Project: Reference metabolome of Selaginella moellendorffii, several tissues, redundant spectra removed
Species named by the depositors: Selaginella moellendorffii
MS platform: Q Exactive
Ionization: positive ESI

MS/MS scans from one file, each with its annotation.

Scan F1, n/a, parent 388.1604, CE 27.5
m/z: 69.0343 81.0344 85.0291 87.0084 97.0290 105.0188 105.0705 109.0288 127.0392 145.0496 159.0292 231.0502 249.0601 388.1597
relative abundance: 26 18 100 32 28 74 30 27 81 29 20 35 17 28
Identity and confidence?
C17H26NO9+; most likely C17H22O9 as [M+NH4]+. No structure assigned. Class: Organooxygen compounds.
Chance of each structure for C17H22O9 [M+NH4]+: O=C(O)CC(=O)OCC1OC(OCCc2ccccc2)C(O)C(O)C1O (in silico), p=0.15; not listed, p=0.85
Peak assignments: 388.1597 = C17H26NO9+ precursor; 249.0601 = C9H13O8+; 231.0502 = C9H11O7+; 159.0292 = C6H7O5+; 145.0496 = C6H9O4+; 127.0392 = C6H7O3+; 109.0288 = C6H5O2+; 105.0705 = C8H9+; 105.0188 = C3H5O4+; 97.0290 = C5H5O2+; 87.0084 = C3H3O3+; 85.0291 = C4H5O2+; 81.0344 = C5H5O+; 69.0343 = C4H5O+

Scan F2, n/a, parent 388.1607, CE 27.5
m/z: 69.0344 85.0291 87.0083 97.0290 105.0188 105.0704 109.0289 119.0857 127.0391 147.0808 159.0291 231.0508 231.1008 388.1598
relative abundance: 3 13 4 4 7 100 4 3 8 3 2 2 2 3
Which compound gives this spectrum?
C17H26NO9+; most likely C17H22O9 as [M+NH4]+. No structure assigned.
Chance of each structure for C17H22O9 [M+NH4]+: CC(OC1OC(COC(=O)CC(=O)O)C(O)C(O)C1O)c1ccccc1 (in silico), p=0.19; O=C(O)CC(=O)OCC1OC(OCCc2ccccc2)C(O)C(O)C1O (in silico), p=0.03; not listed, p=0.78
Peak assignments: 388.1598 = C17H26NO9+ precursor; 127.0391 = C6H7O3+; 105.0704 = C8H9+; 105.0188 = C3H5O4+; 87.0083 = C3H3O3+; 85.0291 = C4H5O2+

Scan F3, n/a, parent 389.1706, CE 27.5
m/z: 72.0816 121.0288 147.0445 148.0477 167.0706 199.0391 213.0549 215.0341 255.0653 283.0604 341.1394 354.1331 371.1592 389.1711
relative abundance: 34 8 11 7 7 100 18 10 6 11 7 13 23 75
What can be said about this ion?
C20H25N2O6+; most likely C20H24N2O6 as [M+H]+. No structure assigned.
Chance of each structure for C20H24N2O6 [M+H]+: CC1OC(CC(=O)NCCCCN)CC23OC12C(=O)c1c(O)cccc1C3=O (in silico), p=0.10; not listed, p=0.90
Peak assignments: 389.1711 = C20H25N2O6+ precursor; 354.1331 = C20H20NO5+ (loss of H2O + NH3); 255.0653 = C15H11O4+; 215.0341 = C12H7O4+; 213.0549 = C13H9O3+; 199.0391 = C12H7O3+; 167.0706 = C9H11O3+; 147.0445 = C9H7O2+; 121.0288 = C7H5O2+; 72.0816 = C4H10N+

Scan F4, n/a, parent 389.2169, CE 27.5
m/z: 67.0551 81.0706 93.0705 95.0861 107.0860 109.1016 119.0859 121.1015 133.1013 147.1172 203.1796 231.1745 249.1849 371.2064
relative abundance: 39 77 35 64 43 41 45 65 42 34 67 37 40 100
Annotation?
C19H33O8+; most likely C19H32O8 as [M+H]+. No structure assigned.
Peak assignments: 371.2064 = C19H31O7+ (loss of H2O); 249.1849 = C16H25O2+; 231.1745 = C16H23O+; 203.1796 = C15H23+; 147.1172 = C11H15+; 133.1013 = C10H13+; 121.1015 = C9H13+; 119.0859 = C9H11+; 109.1016 = C8H13+; 107.0860 = C8H11+; 95.0861 = C7H11+; 93.0705 = C7H9+; 81.0706 = C6H9+; 67.0551 = C5H7+

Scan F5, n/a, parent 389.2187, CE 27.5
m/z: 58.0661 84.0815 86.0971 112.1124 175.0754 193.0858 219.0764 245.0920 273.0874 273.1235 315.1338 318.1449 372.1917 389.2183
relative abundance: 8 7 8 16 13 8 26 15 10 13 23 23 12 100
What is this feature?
C20H29N4O4+; most likely C20H28N4O4 as [M+H]+. No structure assigned.
Peak assignments: 389.2183 = C20H29N4O4+ precursor; 372.1917 = C20H26N3O4+ (loss of NH3); 318.1449 = C16H20N3O4+ (loss of C4H9N); 315.1338 = C17H19N2O4+ (loss of C3H10N2); 273.1235 = C15H17N2O3+; 273.0874 = C14H13N2O4+; 245.0920 = C13H13N2O3+; 219.0764 = C11H11N2O3+; 193.0858 = C11H13O3+; 175.0754 = C11H11O2+; 112.1124 = C7H14N+; 86.0971 = C5H12N+; 84.0815 = C5H10N+; 58.0661 = C3H8N+

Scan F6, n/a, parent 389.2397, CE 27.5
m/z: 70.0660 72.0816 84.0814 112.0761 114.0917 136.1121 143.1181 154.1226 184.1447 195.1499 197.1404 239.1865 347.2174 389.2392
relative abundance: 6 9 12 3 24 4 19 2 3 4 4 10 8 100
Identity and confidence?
Composition C17H33N4O6+; not identified further.
Peak assignments: 389.2392 = C17H33N4O6+ precursor; 347.2174 = C16H31N2O6+ (loss of CH2N2); 239.1865 = C12H23N4O+; 197.1404 = C9H17N4O+; 195.1499 = C11H19N2O+; 184.1447 = C9H18N3O+; 154.1226 = C9H16NO+; 143.1181 = C7H15N2O+; 136.1121 = C9H14N+; 114.0917 = C6H12NO+; 112.0761 = C6H10NO+; 84.0814 = C5H10N+; 72.0816 = C4H10N+; 70.0660 = C4H8N+

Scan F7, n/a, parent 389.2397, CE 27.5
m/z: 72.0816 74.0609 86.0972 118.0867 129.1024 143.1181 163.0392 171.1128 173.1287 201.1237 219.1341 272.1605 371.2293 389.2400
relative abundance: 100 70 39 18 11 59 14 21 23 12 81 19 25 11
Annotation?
C17H33N4O6+; most likely C17H32N4O6 as [M+H]+. No structure assigned.
Peak assignments: 389.2400 = C17H33N4O6+ precursor; 371.2293 = C17H31N4O5+ (loss of H2O); 272.1605 = C12H22N3O4+; 219.1341 = C9H19N2O4+; 201.1237 = C9H17N2O3+; 173.1287 = C8H17N2O2+; 171.1128 = C8H15N2O2+; 163.0392 = C9H7O3+; 143.1181 = C7H15N2O+; 129.1024 = C6H13N2O+; 118.0867 = C5H12NO2+; 86.0972 = C5H12N+; 74.0609 = C3H8NO+; 72.0816 = C4H10N+

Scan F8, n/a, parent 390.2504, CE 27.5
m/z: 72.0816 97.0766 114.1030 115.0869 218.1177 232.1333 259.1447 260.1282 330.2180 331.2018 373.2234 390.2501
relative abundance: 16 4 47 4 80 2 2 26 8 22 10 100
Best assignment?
C20H32N5O3+; most likely C20H31N5O3 as [M+H]+. No structure assigned.
Chance of each structure for C20H31N5O3 [M+H]+: CCC(=O)NCC1CC1c1cccc(O)c1CC(=O)NCCCCNC(=N)N (in silico), p=0.07; CC(C)CC(NC(=O)C1OC1c1ccccc1)C(=O)NCCCCN=C(N)N, p=0.05; not listed, p=0.88
Peak assignments: 390.2501 = C20H32N5O3+ precursor; 373.2234 = C20H29N4O3+ (loss of NH3); 331.2018 = C19H27N2O3+ (loss of CH5N3); 330.2180 = C19H28N3O2+ (loss of CH4N2O); 260.1282 = C15H18NO3+; 218.1177 = C13H16NO2+; 115.0869 = C5H11N2O+; 114.1030 = C5H12N3+; 97.0766 = C5H9N2+; 72.0816 = C4H10N+

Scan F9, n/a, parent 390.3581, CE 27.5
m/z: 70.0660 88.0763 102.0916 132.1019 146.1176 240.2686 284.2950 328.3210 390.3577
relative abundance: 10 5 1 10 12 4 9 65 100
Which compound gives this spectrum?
Composition C22H48NO4+; not identified further. Class: Organonitrogen compounds.
Peak assignments: 390.3577 = C22H48NO4+ precursor; 328.3210 = C20H42NO2+ (loss of C2H6O2); 284.2950 = C18H38NO+; 240.2686 = C16H34N+; 146.1176 = C7H16NO2+; 132.1019 = C6H14NO2+; 88.0763 = C4H10NO+; 70.0660 = C4H8N+

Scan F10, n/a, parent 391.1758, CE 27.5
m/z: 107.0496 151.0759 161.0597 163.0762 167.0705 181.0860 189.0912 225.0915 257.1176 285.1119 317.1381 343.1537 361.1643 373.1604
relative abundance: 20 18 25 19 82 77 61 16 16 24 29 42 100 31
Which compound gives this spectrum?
C21H27O7+; most likely C21H26O7 as [M+H]+. No structure assigned.
Peak assignments: 361.1643 = C20H25O6+ (loss of CH2O); 343.1537 = C20H23O5+ (loss of CH4O2); 317.1381 = C18H21O5+ (loss of C3H6O2); 285.1119 = C17H17O4+; 257.1176 = C16H17O3+; 225.0915 = C15H13O2+; 189.0912 = C12H13O2+; 181.0860 = C10H13O3+; 167.0705 = C9H11O3+; 163.0762 = C10H11O2+; 161.0597 = C10H9O2+; 151.0759 = C9H11O2+; 107.0496 = C7H7O+

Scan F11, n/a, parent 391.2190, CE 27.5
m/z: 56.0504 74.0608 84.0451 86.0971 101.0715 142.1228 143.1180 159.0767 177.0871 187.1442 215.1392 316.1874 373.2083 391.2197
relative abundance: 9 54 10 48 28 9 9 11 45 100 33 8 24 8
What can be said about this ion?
C16H31N4O7+; most likely C16H30N4O7 as [M+H]+. No structure assigned. Class: Polypeptides.
Peak assignments: 391.2197 = C16H31N4O7+ precursor; 373.2083 = C16H29N4O6+ (loss of H2O); 316.1874 = C14H26N3O5+ (loss of C2H5NO2); 215.1392 = C10H19N2O3+; 187.1442 = C9H19N2O2+; 177.0871 = C6H13N2O4+; 159.0767 = C6H11N2O3+; 143.1180 = C7H15N2O+; 142.1228 = C8H16NO+; 101.0715 = C4H9N2O+; 86.0971 = C5H12N+; 84.0451 = C4H6NO+; 74.0608 = C3H8NO+; 56.0504 = C3H6N+

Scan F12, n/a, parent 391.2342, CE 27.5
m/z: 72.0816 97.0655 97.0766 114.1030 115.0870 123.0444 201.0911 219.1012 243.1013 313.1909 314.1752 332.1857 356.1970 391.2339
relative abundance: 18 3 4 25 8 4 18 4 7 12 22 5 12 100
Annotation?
C20H31N4O4+; most likely C20H30N4O4 as [M+H]+. No structure assigned.
Peak assignments: 391.2339 = C20H31N4O4+ precursor; 356.1970 = C20H26N3O3+ (loss of H2O + NH3); 332.1857 = C19H26NO4+ (loss of CH5N3); 314.1752 = C19H24NO3+ (loss of CH7N3O); 313.1909 = C19H25N2O2+ (loss of CH6N2O2); 243.1013 = C15H15O3+; 219.1012 = C13H15O3+; 201.0911 = C13H13O2+; 123.0444 = C7H7O2+; 115.0870 = C5H11N2O+; 114.1030 = C5H12N3+; 97.0766 = C5H9N2+; 97.0655 = C6H9O+; 72.0816 = C4H10N+

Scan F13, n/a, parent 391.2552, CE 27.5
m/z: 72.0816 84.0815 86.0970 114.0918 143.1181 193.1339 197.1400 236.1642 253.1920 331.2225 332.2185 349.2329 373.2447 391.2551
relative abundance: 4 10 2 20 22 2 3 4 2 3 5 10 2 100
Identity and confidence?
Tentative composition C17H35N4O6+.
Peak assignments: 391.2551 = C17H35N4O6+ precursor; 373.2447 = C17H33N4O5+ (loss of H2O); 349.2329 = C16H33N2O6+ (loss of CH2N2); 332.2185 = C15H30N3O5+ (loss of C2H5NO); 331.2225 = C16H31N2O5+ (loss of CH4N2O); 253.1920 = C14H25N2O2+; 236.1642 = C14H22NO2+; 197.1400 = C9H17N4O+; 193.1339 = C11H17N2O+; 143.1181 = C7H15N2O+; 114.0918 = C6H12NO+; 86.0970 = C5H12N+; 84.0815 = C5H10N+; 72.0816 = C4H10N+

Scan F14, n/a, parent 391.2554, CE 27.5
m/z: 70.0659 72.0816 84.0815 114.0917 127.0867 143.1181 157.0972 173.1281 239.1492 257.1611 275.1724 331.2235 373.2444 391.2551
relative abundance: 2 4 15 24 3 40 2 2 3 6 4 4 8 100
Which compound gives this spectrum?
Tentative composition C17H35N4O6+.
Peak assignments: 391.2551 = C17H35N4O6+ precursor; 373.2444 = C17H33N4O5+ (loss of H2O); 331.2235 = C16H31N2O5+ (loss of CH4N2O); 275.1724 = C11H23N4O4+; 257.1611 = C11H21N4O3+; 239.1492 = C10H23O6+; 173.1281 = C8H17N2O2+; 157.0972 = C7H13N2O2+; 143.1181 = C7H15N2O+; 127.0867 = C6H11N2O+; 114.0917 = C6H12NO+; 84.0815 = C5H10N+; 72.0816 = C4H10N+; 70.0659 = C4H8N+

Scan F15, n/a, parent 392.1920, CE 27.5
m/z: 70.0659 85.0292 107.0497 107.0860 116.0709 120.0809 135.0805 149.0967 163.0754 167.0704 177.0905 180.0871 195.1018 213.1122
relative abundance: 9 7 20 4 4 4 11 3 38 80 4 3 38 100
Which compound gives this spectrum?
Composition C17H30NO9+; not identified further. Class: Organooxygen compounds.
Peak assignments: 213.1122 = C11H17O4+; 195.1018 = C11H15O3+; 177.0905 = C11H13O2+; 167.0704 = C9H11O3+; 163.0754 = C10H11O2+; 135.0805 = C9H11O+; 107.0497 = C7H7O+; 85.0292 = C4H5O2+

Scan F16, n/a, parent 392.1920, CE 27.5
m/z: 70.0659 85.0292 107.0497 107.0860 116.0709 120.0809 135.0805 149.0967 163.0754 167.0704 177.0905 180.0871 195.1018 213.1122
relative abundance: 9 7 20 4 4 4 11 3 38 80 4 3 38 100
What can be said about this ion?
Composition C17H30NO9+; not identified further. Class: Organooxygen compounds.
Peak assignments: 213.1122 = C11H17O4+; 195.1018 = C11H15O3+; 177.0905 = C11H13O2+; 167.0704 = C9H11O3+; 163.0754 = C10H11O2+; 135.0805 = C9H11O+; 107.0497 = C7H7O+; 85.0292 = C4H5O2+

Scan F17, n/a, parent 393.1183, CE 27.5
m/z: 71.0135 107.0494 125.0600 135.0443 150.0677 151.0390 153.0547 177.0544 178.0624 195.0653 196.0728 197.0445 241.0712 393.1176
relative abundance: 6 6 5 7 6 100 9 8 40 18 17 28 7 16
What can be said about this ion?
C19H21O9+; most likely C19H20O9 as [M+H]+. No structure assigned.
Chance of each structure for C19H20O9 [M+H]+: COc1cc(C(=O)C(CO)Oc2c(OC)cc(C(=O)O)cc2OC)ccc1O (in silico), p=0.18; not listed, p=0.82
Peak assignments: 393.1176 = C19H21O9+ precursor; 241.0712 = C11H13O6+; 197.0445 = C9H9O5+; 196.0728 = C10H12O4+•; 195.0653 = C10H11O4+; 178.0624 = C10H10O3+•; 177.0544 = C10H9O3+; 153.0547 = C8H9O3+; 151.0390 = C8H7O3+; 135.0443 = C8H7O2+; 125.0600 = C7H9O2+; 107.0494 = C7H7O+; 71.0135 = C3H3O2+

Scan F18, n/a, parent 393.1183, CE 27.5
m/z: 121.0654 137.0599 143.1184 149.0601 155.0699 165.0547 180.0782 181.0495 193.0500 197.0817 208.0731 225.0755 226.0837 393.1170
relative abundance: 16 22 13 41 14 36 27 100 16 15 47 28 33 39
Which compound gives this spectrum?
C19H21O9+; most likely C19H20O9 as [M+H]+. No structure assigned.
Chance of each structure for C19H20O9 [M+H]+: COc1cc(C(=O)O)ccc1OC(CO)C(=O)c1cc(OC)c(O)c(OC)c1, p=0.44; not listed, p=0.56
Peak assignments: 393.1170 = C19H21O9+ precursor; 226.0837 = C11H14O5+•; 225.0755 = C11H13O5+; 208.0731 = C11H12O4+•; 197.0817 = C10H13O4+; 193.0500 = C10H9O4+; 181.0495 = C9H9O4+; 180.0782 = C10H12O3+•; 165.0547 = C9H9O3+; 155.0699 = C8H11O3+; 149.0601 = C9H9O2+; 137.0599 = C8H9O2+; 121.0654 = C8H9O+

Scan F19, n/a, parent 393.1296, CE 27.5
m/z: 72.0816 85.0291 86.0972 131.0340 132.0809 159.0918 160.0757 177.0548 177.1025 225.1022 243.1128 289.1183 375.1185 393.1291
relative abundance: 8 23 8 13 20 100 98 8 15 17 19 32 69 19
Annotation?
C18H21N2O8+; most likely C18H20N2O8 as [M+H]+. No structure assigned.
Peak assignments: 393.1291 = C18H21N2O8+ precursor; 375.1185 = C18H19N2O7+ (loss of H2O); 289.1183 = C15H17N2O4+; 243.1128 = C14H15N2O2+; 225.1022 = C14H13N2O+; 177.1025 = C10H13N2O+; 177.0548 = C10H9O3+; 160.0757 = C10H10NO+; 159.0918 = C10H11N2+; 132.0809 = C9H10N+; 131.0340 = C5H7O4+; 86.0972 = C5H12N+; 85.0291 = C4H5O2+; 72.0816 = C4H10N+

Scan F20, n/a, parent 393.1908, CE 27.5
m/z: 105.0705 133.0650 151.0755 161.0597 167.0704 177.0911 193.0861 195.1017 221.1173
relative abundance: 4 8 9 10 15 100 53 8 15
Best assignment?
C21H29O7+; most likely C21H28O7 as [M+H]+. No structure assigned.
Peak assignments: 221.1173 = C13H17O3+; 195.1017 = C11H15O3+; 193.0861 = C11H13O3+; 177.0911 = C11H13O2+; 167.0704 = C9H11O3+; 161.0597 = C10H9O2+; 151.0755 = C9H11O2+; 133.0650 = C9H9O+; 105.0705 = C8H9+

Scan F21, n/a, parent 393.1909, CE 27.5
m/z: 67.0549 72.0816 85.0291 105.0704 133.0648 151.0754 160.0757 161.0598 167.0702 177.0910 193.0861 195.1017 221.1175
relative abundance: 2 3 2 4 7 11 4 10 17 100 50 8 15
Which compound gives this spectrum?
C21H29O7+; most likely C21H28O7 as [M+H]+. No structure assigned.
Peak assignments: 221.1175 = C13H17O3+; 195.1017 = C11H15O3+; 193.0861 = C11H13O3+; 177.0910 = C11H13O2+; 167.0702 = C9H11O3+; 161.0598 = C10H9O2+; 151.0754 = C9H11O2+; 133.0648 = C9H9O+; 105.0704 = C8H9+

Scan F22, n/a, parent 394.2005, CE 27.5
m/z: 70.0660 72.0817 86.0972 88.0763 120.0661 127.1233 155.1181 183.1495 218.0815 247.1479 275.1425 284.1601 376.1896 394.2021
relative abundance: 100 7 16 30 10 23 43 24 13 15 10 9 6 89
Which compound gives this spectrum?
C16H32N3O6S+; most likely C16H31N3O6S as [M+H]+. No structure assigned. Class: Carboxylic acids and derivatives.
Peak assignments: 394.2021 = C16H32N3O6S+ precursor; 376.1896 = C16H30N3O5S+ (loss of H2O); 284.1601 = C13H22N3O4+; 275.1425 = C12H23N2O3S+; 247.1479 = C11H23N2O2S+; 183.1495 = C10H19N2O+; 155.1181 = C8H15N2O+; 127.1233 = C7H15N2+; 120.0661 = C4H10NO3+; 88.0763 = C4H10NO+; 86.0972 = C5H12N+; 72.0817 = C4H10N+; 70.0660 = C4H8N+

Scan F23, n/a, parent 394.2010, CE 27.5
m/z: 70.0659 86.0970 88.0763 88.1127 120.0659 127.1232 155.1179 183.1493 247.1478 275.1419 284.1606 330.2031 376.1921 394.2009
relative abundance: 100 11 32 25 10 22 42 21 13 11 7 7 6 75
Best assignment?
C16H32N3O6S+; most likely C16H31N3O6S as [M+H]+. No structure assigned.
Peak assignments: 394.2009 = C16H32N3O6S+ precursor; 376.1921 = C16H30N3O5S+ (loss of H2O); 330.2031 = C15H28N3O5+ (loss of CH4OS); 284.1606 = C13H22N3O4+; 275.1419 = C12H23N2O3S+; 247.1478 = C11H23N2O2S+; 183.1493 = C10H19N2O+; 155.1179 = C8H15N2O+; 127.1232 = C7H15N2+; 120.0659 = C4H10NO3+; 88.1127 = C5H14N+; 88.0763 = C4H10NO+; 86.0970 = C5H12N+; 70.0659 = C4H8N+

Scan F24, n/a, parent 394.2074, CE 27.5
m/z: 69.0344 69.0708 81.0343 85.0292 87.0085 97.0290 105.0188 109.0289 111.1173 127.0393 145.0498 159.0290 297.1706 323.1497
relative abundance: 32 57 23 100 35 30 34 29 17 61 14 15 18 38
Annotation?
C17H32NO9+; most likely C17H28O9 as [M+NH4]+. No structure assigned.
Chance of each structure for C17H28O9 [M+NH4]+: C=CCCCCCCOC1OC(COC(=O)CC(=O)O)C(O)C(O)C1O (in silico), p=0.14; not listed, p=0.86
Peak assignments: 323.1497 = C17H23O6+ (loss of H9NO3); 297.1706 = C16H25O5+ (loss of CH7NO4); 159.0290 = C6H7O5+; 145.0498 = C6H9O4+; 127.0393 = C6H7O3+; 111.1173 = C8H15+; 109.0289 = C6H5O2+; 105.0188 = C3H5O4+; 97.0290 = C5H5O2+; 87.0085 = C3H3O3+; 85.0292 = C4H5O2+; 81.0343 = C5H5O+; 69.0708 = C5H9+; 69.0344 = C4H5O+

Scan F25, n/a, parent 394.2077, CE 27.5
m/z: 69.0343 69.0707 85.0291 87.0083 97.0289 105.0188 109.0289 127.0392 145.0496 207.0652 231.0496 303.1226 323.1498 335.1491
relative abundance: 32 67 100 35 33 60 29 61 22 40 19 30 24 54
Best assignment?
C17H32NO9+; most likely C17H28O9 as [M+NH4]+. No structure assigned.
Chance of each structure for C17H28O9 [M+NH4]+: C=CCCCCCCOC1OC(COC(=O)CC(=O)O)C(O)C(O)C1O (in silico), p=0.14; not listed, p=0.86
Peak assignments: 323.1498 = C17H23O6+ (loss of H9NO3); 207.0652 = C11H11O4+; 145.0496 = C6H9O4+; 127.0392 = C6H7O3+; 109.0289 = C6H5O2+; 105.0188 = C3H5O4+; 97.0289 = C5H5O2+; 87.0083 = C3H3O3+; 85.0291 = C4H5O2+; 69.0707 = C5H9+; 69.0343 = C4H5O+

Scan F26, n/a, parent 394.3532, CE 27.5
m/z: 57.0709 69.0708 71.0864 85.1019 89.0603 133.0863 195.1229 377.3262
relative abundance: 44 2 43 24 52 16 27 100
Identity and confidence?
C21H48NO5+; most likely C21H44O5 as [M+NH4]+. No structure assigned.
Chance of each structure for C21H44O5 [M+NH4]+: 2-[2-[2-(2-tridecoxyethoxy)ethoxy]ethoxy]ethanol, CCCCCCCCCCCCCOCCOCCOCCOCCO, p=0.49; 2-[2-[2-[2-(11-methyldodecoxy)ethoxy]ethoxy]ethoxy]ethanol, CC(C)CCCCCCCCCCOCCOCCOCCOCCO, p=0.06; not listed, p=0.45
Peak assignments: 377.3262 = C21H45O5+ (loss of NH3); 195.1229 = C8H19O5+; 85.1019 = C6H13+; 71.0864 = C5H11+; 57.0709 = C4H9+

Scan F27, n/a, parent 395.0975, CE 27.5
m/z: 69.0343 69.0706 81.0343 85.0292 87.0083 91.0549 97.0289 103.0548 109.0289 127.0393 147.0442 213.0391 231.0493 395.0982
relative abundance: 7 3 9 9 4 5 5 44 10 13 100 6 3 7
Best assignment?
Composition C18H19O10+; not identified further.
Peak assignments: 395.0982 = C18H19O10+ precursor; 213.0391 = C9H9O6+; 147.0442 = C9H7O2+; 127.0393 = C6H7O3+; 109.0289 = C6H5O2+; 103.0548 = C8H7+; 97.0289 = C5H5O2+; 91.0549 = C7H7+; 87.0083 = C3H3O3+; 85.0292 = C4H5O2+; 81.0343 = C5H5O+; 69.0343 = C4H5O+

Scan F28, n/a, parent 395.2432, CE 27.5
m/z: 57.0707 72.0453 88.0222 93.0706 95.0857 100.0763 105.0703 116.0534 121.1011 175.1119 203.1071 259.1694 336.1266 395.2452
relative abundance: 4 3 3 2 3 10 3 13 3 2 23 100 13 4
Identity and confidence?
Not annotated.

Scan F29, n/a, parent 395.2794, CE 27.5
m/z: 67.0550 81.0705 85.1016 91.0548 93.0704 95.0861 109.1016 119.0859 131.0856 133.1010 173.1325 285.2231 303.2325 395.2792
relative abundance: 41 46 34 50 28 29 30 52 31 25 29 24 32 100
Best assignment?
Composition C23H39O5+; not identified further.
Peak assignments: 395.2792 = C23H39O5+ precursor; 303.2325 = C20H31O2+ (loss of C3H8O3); 173.1325 = C13H17+; 133.1010 = C10H13+; 131.0856 = C10H11+; 119.0859 = C9H11+; 109.1016 = C8H13+; 95.0861 = C7H11+; 93.0704 = C7H9+; 91.0548 = C7H7+; 85.1016 = C6H13+; 81.0705 = C6H9+; 67.0550 = C5H7+

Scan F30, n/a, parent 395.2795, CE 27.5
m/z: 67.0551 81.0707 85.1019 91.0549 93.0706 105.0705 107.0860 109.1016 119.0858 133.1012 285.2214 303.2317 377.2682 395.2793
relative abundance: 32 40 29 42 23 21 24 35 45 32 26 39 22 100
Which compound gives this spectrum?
Composition C23H39O5+; not identified further.
Peak assignments: 395.2793 = C23H39O5+ precursor; 377.2682 = C23H37O4+ (loss of H2O); 303.2317 = C20H31O2+ (loss of C3H8O3); 285.2214 = C20H29O+; 133.1012 = C10H13+; 119.0858 = C9H11+; 109.1016 = C8H13+; 107.0860 = C8H11+; 105.0705 = C8H9+; 93.0706 = C7H9+; 91.0549 = C7H7+; 85.1019 = C6H13+; 81.0707 = C6H9+; 67.0551 = C5H7+
